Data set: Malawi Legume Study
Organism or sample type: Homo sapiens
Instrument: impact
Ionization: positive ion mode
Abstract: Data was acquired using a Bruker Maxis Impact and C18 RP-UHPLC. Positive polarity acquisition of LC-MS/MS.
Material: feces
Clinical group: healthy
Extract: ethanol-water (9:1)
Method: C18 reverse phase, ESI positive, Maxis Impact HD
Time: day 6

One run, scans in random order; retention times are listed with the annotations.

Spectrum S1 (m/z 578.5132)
[252.268,13] [C17H34N+]  [264.206,5]  [264.270,100] [C18H34N+]  [265.273,7]  [279.243,5]
[282.282,15] [C18H36NO+]  [298.272,4] [C18H36NO2+]  [528.518,6]  [546.525,9]  [560.516,7]
[564.540,53]  [575.419,8]  [578.515,11] [C36H68NO4+ precursor]
Interpretation: Composition C36H68NO4+; not identified further. Class: Sphingolipids. Confidence 0.99. RT = 8.7 min

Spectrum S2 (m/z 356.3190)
[81.073,13]  [85.100,7] [C6H13+]  [97.101,13] [C7H13+]  [109.103,4]  [118.087,100] [C5H12NO2+]
[120.097,10]  [121.099,12]  [127.144,8]  [135.119,8]  [177.004,7]
[181.107,7]  [239.238,9] [C16H31O+]  [247.237,12]  [265.256,19]  [266.260,4]
[283.269,5]  [310.307,9]  [313.294,5]  [316.316,4]  [319.178,6]
[330.967,5]  [331.318,5]  [333.018,4]  [338.350,6]  [339.220,6]
[339.287,9] [C21H39O3+]  [340.090,7]  [354.255,13]  [354.290,5]  [356.317,23] [C21H42NO3+ precursor]
Interpretation: Ion C21H42NO3+, likely [M+H]+ of C21H41NO3; structure open. Confidence 0.95. RT = 7.2 min

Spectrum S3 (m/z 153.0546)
[107.049,100] [C7H7O+]  [110.014,10]  [125.002,5]  [125.964,5]  [134.943,8]
[143.007,4]
Interpretation: Ion C8H9O3+, likely [M+H]+ of C8H8O3; structure open. Confidence 0.95. RT = 1.4 min.
Possible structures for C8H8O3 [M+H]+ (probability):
18% 4-hydroxyphenylacetic acid, O=C(O)Cc1ccc(O)cc1
7% Phenoxyacetic acid, O=C(O)COc1ccccc1
6% 3-Hydroxyphenylacetic acid, O=C(O)Cc1cccc(O)c1
69% none of these

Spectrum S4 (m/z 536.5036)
[236.238,15] [C16H30N+]  [250.255,6] [C17H32N+]  [262.253,86] [C18H32N+]  [263.256,18]  [264.266,7] [C18H34N+]
[280.265,13] [C18H34NO+]  [311.292,17] [C20H39O2+]  [500.487,11] [C34H62NO+]  [518.495,100] [C34H64NO2+]  [519.496,40]
[520.503,6]
Interpretation: Composition C34H66NO3+; not identified further. Class: Sphingolipids. Confidence 1.00. RT = 9.3 min

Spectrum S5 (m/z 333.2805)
[81.068,3] [C6H9+]  [83.088,3]  [91.054,12] [C7H7+]  [93.052,4]  [93.071,6] [C7H9+]
[94.079,6]  [109.103,3] [C8H13+]  [110.104,4]  [119.086,6] [C9H11+]  [121.101,22] [C9H13+]
[123.082,10] [C8H11O+]  [123.117,6] [C9H15+]  [133.102,5] [C10H13+]  [135.117,9] [C10H15+]  [137.129,8]
[145.103,4] [C11H13+]  [147.117,12] [C11H15+]  [149.059,3] [C9H9O2+]  [149.132,4] [C11H17+]  [163.149,8] [C12H19+]
[173.136,5]  [175.113,4] [C12H15O+]  [175.149,7] [C13H19+]  [177.130,4]  [177.169,5]
[181.098,4]  [199.149,4]  [205.194,10] [C15H25+]  [221.159,8]  [222.169,6]
[249.184,15] [C16H25O2+]  [255.214,4]  [263.203,5] [C17H27O2+]  [266.220,4]  [313.046,4]
[333.281,100] [C22H37O2+ precursor]
Interpretation: Lipid FA 22:4 (C22H36O2, [M+H]+); chains and positions are not fixed. Confidence 0.93. RT = 7.5 min

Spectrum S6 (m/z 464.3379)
[80.939,6]  [97.106,6]  [98.989,7]  [116.071,9] [C5H10NO2+]  [119.050,6] [C8H7O+]
[133.024,7]  [134.107,8]  [136.077,76] [C8H10NO+]  [137.080,9]  [145.085,6] [C7H13O3+]
[159.119,6]  [165.055,48] [C9H9O3+]  [166.054,11]  [167.145,6] [C11H19O+]  [182.081,100] [C9H12NO3+]
[193.063,11] [C14H9O+]  [199.147,8] [C15H19+]  [241.067,6]  [241.197,8] [C18H25+]  [263.115,7]
[290.285,15] [C20H36N+]  [325.237,9] [C19H33O4+]  [325.277,12]  [326.170,7]  [326.277,8]
[342.112,7]  [367.328,9]  [405.249,7]  [420.222,7]  [428.325,7]
[429.268,7]  [441.238,6]  [446.320,43]  [447.334,31]  [456.211,8]
[462.300,19]
Interpretation: Ion C27H46NO5+, likely [M+H]+ of C27H45NO5; structure open. Class: Carboxylic acids and derivatives. Confidence 0.95. RT = 5.9 min.
Possible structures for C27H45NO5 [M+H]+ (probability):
8% CCCCCCC(O)CCCCCCCCCCC(=O)NC(Cc1ccc(O)cc1)C(=O)O (in silico)
6% CCCCCCCCCCCCCCCC(O)CC(=O)NC(Cc1ccc(O)cc1)C(=O)O (in silico)
5% CCCCCCCC(O)CCCCCCCCCC(=O)NC(Cc1ccc(O)cc1)C(=O)O (in silico)
81% none of these
